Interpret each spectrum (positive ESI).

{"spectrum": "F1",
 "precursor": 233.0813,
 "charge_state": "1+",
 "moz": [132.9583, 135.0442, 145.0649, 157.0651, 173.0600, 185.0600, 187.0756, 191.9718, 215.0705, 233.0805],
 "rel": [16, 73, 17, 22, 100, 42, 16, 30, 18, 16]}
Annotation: The ion is C13H13O4+. RT 455 s.
Annotated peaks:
233.0805: C13H13O4+ (precursor)
215.0705: C13H11O3+ (loss of H2O)
187.0756: C12H11O2+ (loss of CH2O2)
185.0600: C12H9O2+ (loss of CH4O2)
173.0600: C11H9O2+ (loss of C2H4O2)
157.0651: C11H9O+ (loss of C2H4O3)
145.0649: C10H9O+ (loss of C3H4O3)
135.0442: C8H7O2+ (loss of C5H6O2)

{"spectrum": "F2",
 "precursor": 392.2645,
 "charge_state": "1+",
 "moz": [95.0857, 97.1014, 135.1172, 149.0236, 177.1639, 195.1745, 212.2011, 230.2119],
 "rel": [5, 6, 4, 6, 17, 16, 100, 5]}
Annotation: Likely formula C19H37NO7 ([M+H]+, ion C19H38NO7+). Class: Fatty Acyls. RT 455 s.
Annotated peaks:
230.2119: C13H28NO2+ (loss of C6H10O5)
212.2011: C13H26NO+ (loss of C6H12O6)
195.1745: C13H23O+ (loss of C6H15NO6)
177.1639: C13H21+
149.0236: C8H5O3+
135.1172: C10H15+
97.1014: C7H13+
95.0857: C7H11+

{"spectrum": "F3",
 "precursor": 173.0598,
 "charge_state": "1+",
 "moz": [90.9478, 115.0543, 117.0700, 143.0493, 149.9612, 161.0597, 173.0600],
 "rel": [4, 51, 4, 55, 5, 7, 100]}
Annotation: The ion is C11H9O2+. RT 456 s.
Annotated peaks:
173.0600: C11H9O2+ (precursor)
143.0493: C10H7O+ (loss of CH2O)
117.0700: C9H9+ (loss of C2O2)
115.0543: C9H7+ (loss of C2H2O2)

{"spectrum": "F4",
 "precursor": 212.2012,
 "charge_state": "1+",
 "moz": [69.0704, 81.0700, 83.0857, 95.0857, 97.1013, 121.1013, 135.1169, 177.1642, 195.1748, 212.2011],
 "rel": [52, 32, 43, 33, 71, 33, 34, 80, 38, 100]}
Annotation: The ion is C13H26NO+. Co-elutes with F2, which gives this ion as a fragment: possibly formed in the source. RT 454 s.
Annotated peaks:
212.2011: C13H26NO+ (precursor)
195.1748: C13H23O+ (loss of NH3)
177.1642: C13H21+ (loss of H2O + NH3)
135.1169: C10H15+ (loss of C3H11NO)
97.1013: C7H13+ (loss of C6H13NO)
95.0857: C7H11+ (loss of C6H15NO)
83.0857: C6H11+ (loss of C7H15NO)
81.0700: C6H9+ (loss of C7H17NO)
69.0704: C5H9+ (loss of C8H17NO)

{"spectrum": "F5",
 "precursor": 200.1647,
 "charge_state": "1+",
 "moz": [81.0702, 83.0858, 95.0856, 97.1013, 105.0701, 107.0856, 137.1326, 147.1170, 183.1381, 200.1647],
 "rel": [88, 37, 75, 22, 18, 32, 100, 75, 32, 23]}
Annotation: The ion is C11H22NO2+. RT 445 s.
Annotated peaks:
200.1647: C11H22NO2+ (precursor)
183.1381: C11H19O2+ (loss of NH3)
147.1170: C11H15+ (loss of 2 H2O + NH3)
137.1326: C10H17+ (loss of CH5NO2)
107.0856: C8H11+ (loss of C3H11NO2)
105.0701: C8H9+ (loss of C3H13NO2)
97.1013: C7H13+ (loss of C4H9NO2)
95.0856: C7H11+ (loss of C4H11NO2)
83.0858: C6H11+ (loss of C5H11NO2)
81.0702: C6H9+ (loss of C5H13NO2)

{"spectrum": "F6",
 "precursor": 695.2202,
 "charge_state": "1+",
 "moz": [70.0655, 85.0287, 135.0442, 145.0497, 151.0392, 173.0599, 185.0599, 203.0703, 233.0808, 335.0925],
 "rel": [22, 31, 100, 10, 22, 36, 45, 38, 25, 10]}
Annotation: Level 4: C32H38O17 | [M+H]+. RT 452 s.
Annotated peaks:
335.0925: C20H15O5+
233.0808: C13H13O4+
203.0703: C12H11O3+
185.0599: C12H9O2+
173.0599: C11H9O2+
151.0392: C8H7O3+
145.0497: C6H9O4+
135.0442: C8H7O2+
85.0287: C4H5O2+

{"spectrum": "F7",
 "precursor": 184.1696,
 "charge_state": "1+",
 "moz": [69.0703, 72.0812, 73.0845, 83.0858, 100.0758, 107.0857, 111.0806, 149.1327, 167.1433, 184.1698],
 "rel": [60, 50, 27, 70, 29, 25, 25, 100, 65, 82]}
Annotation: The ion is C11H22NO+. RT 442 s.
Annotated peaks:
184.1698: C11H22NO+ (precursor)
167.1433: C11H19O+ (loss of NH3)
149.1327: C11H17+ (loss of H2O + NH3)
111.0806: C7H11O+ (loss of C4H11N)
107.0857: C8H11+ (loss of C3H11NO)
100.0758: C5H10NO+ (loss of C6H12)
83.0858: C6H11+ (loss of C5H11NO)
72.0812: C4H10N+ (loss of C7H12O)
69.0703: C5H9+ (loss of C6H13NO)

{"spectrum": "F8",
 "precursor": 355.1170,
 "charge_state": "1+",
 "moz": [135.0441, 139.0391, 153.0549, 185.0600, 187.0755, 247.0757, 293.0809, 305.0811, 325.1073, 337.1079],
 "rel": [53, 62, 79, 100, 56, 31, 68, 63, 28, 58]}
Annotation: The ion is C20H19O6+. RT 458 s.
Annotated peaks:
337.1079: C20H17O5+ (loss of H2O)
325.1073: C19H17O5+ (loss of CH2O)
305.0811: C19H13O4+ (loss of CH6O2)
293.0809: C18H13O4+ (loss of C2H6O2)
247.0757: C17H11O2+ (loss of C3H8O4)
187.0755: C12H11O2+ (loss of C8H8O4)
185.0600: C12H9O2+ (loss of C8H10O4)
153.0549: C8H9O3+
139.0391: C7H7O3+
135.0441: C8H7O2+

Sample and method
Source given for the study: 818|Bacteroides thetaiotaomicron
Instrument: Q Exactive
Sample metadata: extract: C18 SPE, methanol-water (1:1); medium: PSB; method: C18 reverse phase, positive mode, Q Exactive; time: 0 h; treatment: Buns extract
Data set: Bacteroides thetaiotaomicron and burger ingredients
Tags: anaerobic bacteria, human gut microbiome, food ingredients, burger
